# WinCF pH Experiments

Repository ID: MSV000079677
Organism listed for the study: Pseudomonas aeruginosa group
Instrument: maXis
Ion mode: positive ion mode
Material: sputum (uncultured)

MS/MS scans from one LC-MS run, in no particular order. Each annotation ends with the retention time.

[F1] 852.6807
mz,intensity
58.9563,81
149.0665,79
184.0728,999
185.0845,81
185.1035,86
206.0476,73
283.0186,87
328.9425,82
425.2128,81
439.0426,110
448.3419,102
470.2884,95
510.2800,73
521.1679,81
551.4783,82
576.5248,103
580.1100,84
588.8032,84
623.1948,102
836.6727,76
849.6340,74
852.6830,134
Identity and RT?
[M+H]+ of PC O-42:4, C50H94NO7P (rule-based lipid annotation). Retention time: 7.0 min.
Peak assignments: m/z 184.0728 C5H15NO4P+ | m/z 448.3419 C27H46NO4+ | m/z 551.4783 C31H68O5P+ | m/z 852.6830 precursor

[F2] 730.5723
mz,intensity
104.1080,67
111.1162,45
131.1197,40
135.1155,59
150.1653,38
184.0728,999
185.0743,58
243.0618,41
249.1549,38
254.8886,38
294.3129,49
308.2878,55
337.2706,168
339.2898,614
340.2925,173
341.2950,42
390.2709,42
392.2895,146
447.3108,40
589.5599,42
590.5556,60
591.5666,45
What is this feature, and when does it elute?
Ion formula C41H81NO7P+; adduct and structure open. Likely class: Glycerophospholipids. Retention time: 8.4 min.
Peak assignments: m/z 111.1162 C8H15+ | m/z 184.0728 C5H15NO4P+ | m/z 243.0618 C7H16O7P+ | m/z 339.2898 C21H39O3+ | m/z 392.2895 C20H43NO4P+ | m/z 591.5666 C39H75O3+

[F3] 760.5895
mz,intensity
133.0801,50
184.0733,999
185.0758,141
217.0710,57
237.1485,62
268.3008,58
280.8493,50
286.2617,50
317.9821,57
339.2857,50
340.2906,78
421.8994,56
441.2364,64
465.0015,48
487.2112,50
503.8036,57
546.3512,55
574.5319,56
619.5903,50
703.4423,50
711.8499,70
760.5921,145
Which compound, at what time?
Level 3: PC 34:1 | C42H82NO8P | [M+H]+. Retention time: 6.9 min.
Peak assignments: m/z 184.0733 C5H15NO4P+ | m/z 237.1485 C14H21O3+ | m/z 268.3008 C18H38N+ | m/z 546.3512 C28H53NO7P+ | m/z 760.5921 precursor

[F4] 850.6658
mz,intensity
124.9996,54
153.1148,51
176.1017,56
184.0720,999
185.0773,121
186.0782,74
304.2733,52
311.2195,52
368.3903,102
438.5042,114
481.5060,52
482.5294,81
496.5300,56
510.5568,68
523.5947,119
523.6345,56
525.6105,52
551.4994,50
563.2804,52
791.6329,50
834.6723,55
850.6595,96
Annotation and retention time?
Lipid: PC O-42:5 (C50H92NO7P, [M+H]+). Only the total of carbons and double bonds is known. Retention time: 9.8 min.
Peak assignments: m/z 124.9996 C2H6O4P+ | m/z 184.0720 C5H15NO4P+ | m/z 311.2195 C18H31O4+ | m/z 368.3903 C24H50NO+ | m/z 438.5042 C30H64N+ | m/z 482.5294 C32H68NO+ | m/z 551.4994 C35H67O4+ | m/z 791.6329 C48H88O6P+ | m/z 850.6595 precursor

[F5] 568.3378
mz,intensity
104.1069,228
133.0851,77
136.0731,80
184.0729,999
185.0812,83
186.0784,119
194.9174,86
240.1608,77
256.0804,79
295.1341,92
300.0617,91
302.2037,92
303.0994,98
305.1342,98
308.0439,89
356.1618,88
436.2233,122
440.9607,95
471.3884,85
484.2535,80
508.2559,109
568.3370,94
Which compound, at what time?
LPC 22:6, C30H50NO7P, [M+H]+; lysophosphatidylcholine by its class-specific fragments. Retention time: 6.1 min.
Peak assignments: m/z 104.1069 C5H14NO+ | m/z 184.0729 C5H15NO4P+ | m/z 185.0812 C9H13O4+ | m/z 295.1341 C19H19O3+ | m/z 300.0617 C12H15NO6P+ | m/z 356.1618 C17H27NO5P+ | m/z 436.2233 C23H35NO5P+ | m/z 508.2559 C27H41O7P+• | m/z 568.3370 precursor

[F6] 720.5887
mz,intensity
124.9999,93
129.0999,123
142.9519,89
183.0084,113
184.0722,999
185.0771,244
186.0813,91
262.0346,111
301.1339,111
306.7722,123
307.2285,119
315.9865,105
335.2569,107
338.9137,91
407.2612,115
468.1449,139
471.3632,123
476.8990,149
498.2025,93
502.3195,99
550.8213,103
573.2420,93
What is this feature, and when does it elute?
[M+H]+ of PC O-32:0, C40H82NO7P (rule-based lipid annotation). Retention time: 5.9 min.
Peak assignments: m/z 124.9999 C2H6O4P+ | m/z 142.9519 C4O4P+ | m/z 184.0722 C5H15NO4P+ | m/z 335.2569 C21H35O3+

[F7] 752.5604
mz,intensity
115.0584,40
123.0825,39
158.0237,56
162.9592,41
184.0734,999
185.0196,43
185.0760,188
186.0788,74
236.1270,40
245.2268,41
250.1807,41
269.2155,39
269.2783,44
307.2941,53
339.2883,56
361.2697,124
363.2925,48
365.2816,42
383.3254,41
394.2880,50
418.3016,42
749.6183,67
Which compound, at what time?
Ion formula probably C43H79NO7P+. Likely class: Glycerophospholipids. Retention time: 7.7 min.
Peak assignments: m/z 184.0734 C5H15NO4P+ | m/z 185.0196 C4H10O6P+ | m/z 245.2268 C18H29+ | m/z 250.1807 C15H24NO2+ | m/z 339.2883 C21H39O3+
